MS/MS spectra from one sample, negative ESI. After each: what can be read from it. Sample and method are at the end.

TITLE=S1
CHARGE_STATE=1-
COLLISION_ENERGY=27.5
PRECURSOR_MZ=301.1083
107.0138 → 4
121.0299 → 4 (C7H5O2-)
149.0244 → 7 (C8H5O3-)
150.0323 → 9
151.0038 → 12
165.0557 → 13 (C9H9O3-)
178.9986 → 3
183.0454 → 4
184.0526 → 5
187.0401 → 7 (C11H7O3-)
195.0453 → 6 (C13H7O2-)
197.0603 → 7 (C13H9O2-)
211.0392 → 5
212.0479 → 9
213.0559 → 8 (C13H9O3- loss of C4H8O2)
223.0392 → 4
224.0483 → 3
225.0559 → 27 (C14H9O3- loss of C3H8O2)
227.0712 → 5 (C14H11O3- loss of C3H6O2)
236.0480 → 2
240.0429 → 45 (C14H8O4-•)
240.0786 → 11
241.0500 → 16
253.0506 → 23 (C15H9O4- loss of C2H8O)
255.0664 → 100 (C15H11O4- loss of C2H6O)
256.0725 → 15
257.0460 → 3
268.0739 → 11 (C16H12O4-•)
270.0898 → 93 (C16H14O4-•)
271.0615 → 9 (C15H11O5- loss of C2H6)
271.0968 → 34
283.0981 → 6 (C17H15O4- loss of H2O)
285.0406 → 4
286.0479 → 5
286.0846 → 10
301.1084 → 22 (C17H17O5- (precursor))
Assignment: Ion C17H17O5-, likely [M-H]- of C17H18O5; structure open. Estimated probability 0.99.

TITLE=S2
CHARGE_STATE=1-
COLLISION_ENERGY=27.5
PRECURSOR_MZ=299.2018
217.0032 → 1
227.1078 → 9 (C15H15O2- loss of C5H12)
228.1129 → 1
231.1392 → 5 (C15H19O2- loss of C5H8)
241.1240 → 1 (C16H17O2- loss of C4H10)
269.1545 → 1 (C18H21O2- loss of C2H6)
283.1705 → 1 (C19H23O2- loss of CH4)
299.2017 → 100 (C20H27O2- (precursor))
Assignment: Ion C20H27O2-, likely [M-H]- of C20H28O2; structure open. Estimated probability 0.95.
Candidates for C20H28O2 [M-H]-, with the chance of each: Sugiol, CC(C)c1cc2c(cc1O)C1(C)CCCC(C)(C)C1CC2=O: 29%; 7-Oxototarol, CC(C)c1c(O)ccc2c1C(=O)CC1C(C)(C)CCCC21C: 6%; CC(C)c1cc2c(cc1O)C(=O)CC1C(C)(C)CCCC21C: 5%; CCc1cc2c(cc1OC)C(=O)CC1C(C)(C)CCCC21C: 4%; not listed: 56%

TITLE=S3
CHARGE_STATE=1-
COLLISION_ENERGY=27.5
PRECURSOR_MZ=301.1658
55.0188 → 6 (C3H3O-)
57.0345 → 6 (C3H5O-)
58.0059 → 3
59.0138 → 57 (C2H3O2-)
71.0139 → 100 (C3H3O2-)
72.9930 → 5 (C2HO3-)
73.0295 → 26 (C3H5O2-)
83.0140 → 13 (C4H3O2-)
85.0296 → 39 (C4H5O2-)
87.0089 → 4
89.0245 → 28 (C3H5O3-)
95.0139 → 7 (C5H3O2-)
97.0296 → 2
99.0089 → 11 (C4H3O3-)
101.0245 → 58 (C4H5O3-)
113.0246 → 39 (C5H5O3-)
119.0352 → 10 (C4H7O4-)
143.0350 → 4
159.0303 → 7 (C6H7O5-)
161.0457 → 29 (C6H9O5-)
191.0356 → 3
301.1650 → 10 (C15H25O6- (precursor))
Assignment: Ion C15H25O6-, likely [M-H]- of C15H26O6; structure open. Estimated probability 0.99.

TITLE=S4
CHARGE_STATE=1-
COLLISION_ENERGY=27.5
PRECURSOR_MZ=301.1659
55.0188 → 6 (C3H3O-)
57.0345 → 6 (C3H5O-)
58.0060 → 2
59.0138 → 56 (C2H3O2-)
71.0139 → 100 (C3H3O2-)
72.9932 → 5 (C2HO3-)
73.0295 → 27 (C3H5O2-)
83.0139 → 13 (C4H3O2-)
85.0296 → 42 (C4H5O2-)
87.0088 → 3
89.0245 → 31 (C3H5O3-)
95.0139 → 8 (C5H3O2-)
97.0294 → 2
99.0089 → 10 (C4H3O3-)
101.0245 → 58 (C4H5O3-)
113.0246 → 40 (C5H5O3-)
119.0351 → 10 (C4H7O4-)
125.0248 → 2
143.0349 → 3
159.0300 → 7 (C6H7O5-)
161.0457 → 27 (C6H9O5-)
175.0044 → 2
191.0354 → 3
301.1655 → 9 (C15H25O6- (precursor))
Assignment: Ion C15H25O6-, likely [M-H]- of C15H26O6; structure open. Estimated probability 0.99.

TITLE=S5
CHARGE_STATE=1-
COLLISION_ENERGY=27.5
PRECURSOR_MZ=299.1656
117.0347 → 20 (C8H5O-)
119.0504 → 3 (C8H7O-)
121.0297 → 11 (C7H5O2-)
123.0454 → 4 (C7H7O2-)
133.0295 → 2
145.0297 → 58 (C9H5O2-)
146.0328 → 2
162.0323 → 5
163.0402 → 2
299.1655 → 100 (C19H23O3- (precursor))
Assignment: Ion C19H23O3-, likely [M-H]- of C19H24O3; structure open. Estimated probability 0.94.
Candidates for C19H24O3 [M-H]-, with the chance of each: CC1(C)C2CCC1(C)C(OC(=O)C=Cc1ccc(O)cc1)C2: 41%; CC12CCC(C(OC(=O)C=Cc3ccc(O)cc3)C1)C2(C)C: 19%; CC12CCC(C1)C(C)(C)C2OC(=O)C=Cc1ccc(O)cc1: 14%; not listed: 26%

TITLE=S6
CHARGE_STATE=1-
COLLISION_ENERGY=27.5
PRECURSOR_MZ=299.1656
117.0347 → 20 (C8H5O-)
119.0504 → 3 (C8H7O-)
121.0297 → 11 (C7H5O2-)
123.0454 → 4 (C7H7O2-)
133.0295 → 2
145.0297 → 58 (C9H5O2-)
146.0328 → 2
162.0323 → 5
163.0402 → 2
299.1655 → 100 (C19H23O3- (precursor))
Assignment: Ion C19H23O3-, likely [M-H]- of C19H24O3; structure open. Estimated probability 0.94.
Candidates for C19H24O3 [M-H]-, with the chance of each: CC1(C)C2CCC1(C)C(OC(=O)C=Cc1ccc(O)cc1)C2: 41%; CC12CCC(C(OC(=O)C=Cc3ccc(O)cc3)C1)C2(C)C: 19%; CC12CCC(C1)C(C)(C)C2OC(=O)C=Cc1ccc(O)cc1: 14%; not listed: 26%

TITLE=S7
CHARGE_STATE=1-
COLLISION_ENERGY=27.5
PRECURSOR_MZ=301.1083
69.0603 → 9
83.0138 → 5 (C4H3O2-)
107.0141 → 9
109.0295 → 5 (C6H5O2-)
121.0297 → 9 (C7H5O2-)
149.0247 → 11 (C8H5O3-)
150.0325 → 9
151.0038 → 24
165.0559 → 11 (C9H9O3-)
178.9987 → 7
183.0455 → 5 (C12H7O2-)
184.0531 → 5
187.0403 → 6 (C11H7O3-)
195.0448 → 8 (C13H7O2-)
197.0608 → 7 (C13H9O2-)
211.0403 → 6 (C13H7O3- loss of C4H10O2)
212.0475 → 10
213.0565 → 10 (C13H9O3- loss of C4H8O2)
225.0559 → 32 (C14H9O3- loss of C3H8O2)
227.0710 → 9 (C14H11O3- loss of C3H6O2)
240.0430 → 48 (C14H8O4-•)
240.0791 → 12 (C15H12O3-•)
241.0500 → 16
245.0449 → 6
253.0507 → 28 (C15H9O4- loss of C2H8O)
255.0665 → 100 (C15H11O4- loss of C2H6O)
256.0724 → 16
268.0742 → 15 (C16H12O4-•)
270.0899 → 86 (C16H14O4-•)
271.0616 → 8 (C15H11O5- loss of C2H6)
271.0969 → 33
272.0283 → 5
273.0414 → 7
283.0984 → 6 (C17H15O4- loss of H2O)
286.0854 → 10 (C16H14O5-•)
301.1085 → 22 (C17H17O5- (precursor))
Assignment: Ion C17H17O5-, likely [M-H]- of C17H18O5; structure open. Estimated probability 0.99.

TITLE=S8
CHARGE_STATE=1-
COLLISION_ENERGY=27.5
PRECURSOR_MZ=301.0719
65.0034 → 2
107.0139 → 2
121.0297 → 3
123.0089 → 7
151.0036 → 7
172.0528 → 2
183.0452 → 3
183.1392 → 34
184.0521 → 2
185.0605 → 3
195.0454 → 2
196.0534 → 7
197.0606 → 6 (C13H9O2-)
199.0402 → 7 (C12H7O3-)
211.0401 → 11 (C13H7O3- loss of C3H6O3)
212.0480 → 13 (C13H8O3-•)
213.0553 → 5 (C13H9O3- loss of C3H4O3)
223.0403 → 3
224.0477 → 10 (C14H8O3-•)
225.0554 → 5 (C14H9O3- loss of C2H4O3)
239.0349 → 13
240.0429 → 63 (C14H8O4-•)
241.0506 → 81 (C14H9O4- loss of C2H4O2)
242.0574 → 12
252.0436 → 9
253.0498 → 2
255.0663 → 2
257.0818 → 33 (C15H13O4- loss of CO2)
267.0306 → 3
268.0378 → 27 (C15H8O5-•)
273.0392 → 2
283.0613 → 100 (C16H11O5- loss of H2O)
284.0646 → 7
301.0719 → 67 (C16H13O6- (precursor))
Assignment: The ion is C16H13O6-. Estimated probability 1.00.

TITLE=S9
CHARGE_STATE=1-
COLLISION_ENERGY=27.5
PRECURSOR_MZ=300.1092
68.0141 → 3
123.0329 → 6
138.0562 → 100 (C7H8NO2-)
139.0598 → 3
180.0667 → 5 (C9H10NO3-)
300.1089 → 13 (C13H18NO7- (precursor))
Assignment: The ion is C13H18NO7-. Estimated probability 1.00.

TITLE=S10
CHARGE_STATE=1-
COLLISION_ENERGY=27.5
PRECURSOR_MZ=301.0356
57.0344 → 8
63.0241 → 6 (C5H3-)
65.0032 → 6 (C4HO-)
69.0383 → 5
83.0140 → 7 (C4H3O2-)
93.0348 → 10
95.0138 → 2 (C5H3O2-)
107.0140 → 9
109.0295 → 3
121.0296 → 15 (C7H5O2-)
125.0246 → 38
135.0451 → 3
137.0245 → 5 (C7H5O3-)
139.0400 → 3
143.0504 → 3
145.0296 → 3 (C9H5O2-)
149.0244 → 8 (C8H5O3-)
151.0037 → 21
159.0448 → 4
163.0405 → 5
178.9989 → 7
183.0453 → 5 (C12H7O2-)
187.0404 → 8 (C11H7O3-)
191.0358 → 2
201.0563 → 3 (C12H9O3- loss of C3O4)
211.0403 → 5 (C13H7O3- loss of C2H2O4)
215.0350 → 6 (C12H7O4- loss of C3H2O3)
227.0346 → 7 (C13H7O4- loss of C2H2O3)
229.0503 → 3 (C13H9O4- loss of C2O3)
245.0454 → 3
255.0302 → 7
256.0338 → 3
257.0457 → 3 (C14H9O5- loss of CO2)
272.0288 → 3
273.0406 → 46 (C14H9O6- loss of CO)
301.0355 → 100 (C15H9O7- (precursor))
Assignment: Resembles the [M-H]- spectrum of Maesopsin (O=C1c2c(O)cc(O)cc2OC1(O)Cc1ccc(O)cc1, m/z 287.0561); the precursor differs by +O -H2. Formula C15H10O7, [M-H]-. The link is tentative. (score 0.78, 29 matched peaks).

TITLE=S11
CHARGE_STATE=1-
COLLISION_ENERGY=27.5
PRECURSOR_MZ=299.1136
57.0345 → 2 (C3H5O-)
58.0057 → 3
59.0138 → 97 (C2H3O2-)
71.0138 → 64 (C3H3O2-)
72.9930 → 5 (C2HO3-)
73.0295 → 2 (C3H5O2-)
75.0090 → 2
83.0139 → 4 (C4H3O2-)
85.0297 → 15 (C4H5O2-)
87.0087 → 4 (C3H3O3-)
89.0245 → 79 (C3H5O3-)
93.0346 → 65
95.0137 → 4 (C5H3O2-)
101.0245 → 39 (C4H5O3-)
113.0246 → 25 (C5H5O3-)
119.0354 → 33 (C4H7O4-)
119.0503 → 48 (C8H7O-)
123.0325 → 2
137.0246 → 100 (C7H5O3-)
137.0607 → 6 (C8H9O2-)
138.0276 → 4
138.0563 → 38
143.0351 → 2
161.0451 → 3
179.0560 → 3
211.0762 → 5
299.1126 → 5 (C14H19O7- (precursor))
Assignment: C14H20O7, [M-H]-: Salidroside or an isomer (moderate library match). C(Cc1ccc(O)cc1)OC1OC(CO)C(O)C(O)C1O. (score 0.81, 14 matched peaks).

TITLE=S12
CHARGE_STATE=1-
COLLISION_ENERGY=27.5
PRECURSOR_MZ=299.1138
58.0059 → 3
59.0138 → 100 (C2H3O2-)
71.0139 → 52 (C3H3O2-)
72.9931 → 4 (C2HO3-)
83.0140 → 3 (C4H3O2-)
85.0296 → 10 (C4H5O2-)
87.0088 → 2 (C3H3O3-)
89.0245 → 69 (C3H5O3-)
93.0347 → 29
95.0141 → 4 (C5H3O2-)
101.0245 → 31 (C4H5O3-)
113.0246 → 19 (C5H5O3-)
119.0353 → 26 (C4H7O4-)
119.0503 → 41 (C8H7O-)
137.0245 → 42 (C7H5O3-)
137.0608 → 3 (C8H9O2-)
143.0350 → 3
161.0458 → 2
179.0557 → 2
299.1142 → 3 (C14H19O7- (precursor))
Assignment: Neutral formula C14H20O7 ([M-H]-); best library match Salidroside, SMILES OCC1OC(OCCc2ccc(O)cc2)C(O)C(O)C1O. Regioisomers cannot be ruled out by MS2. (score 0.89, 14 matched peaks).

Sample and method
Organism listed for the study: Schisandra chinensis
Mass spectrometer: Q Exactive
Study: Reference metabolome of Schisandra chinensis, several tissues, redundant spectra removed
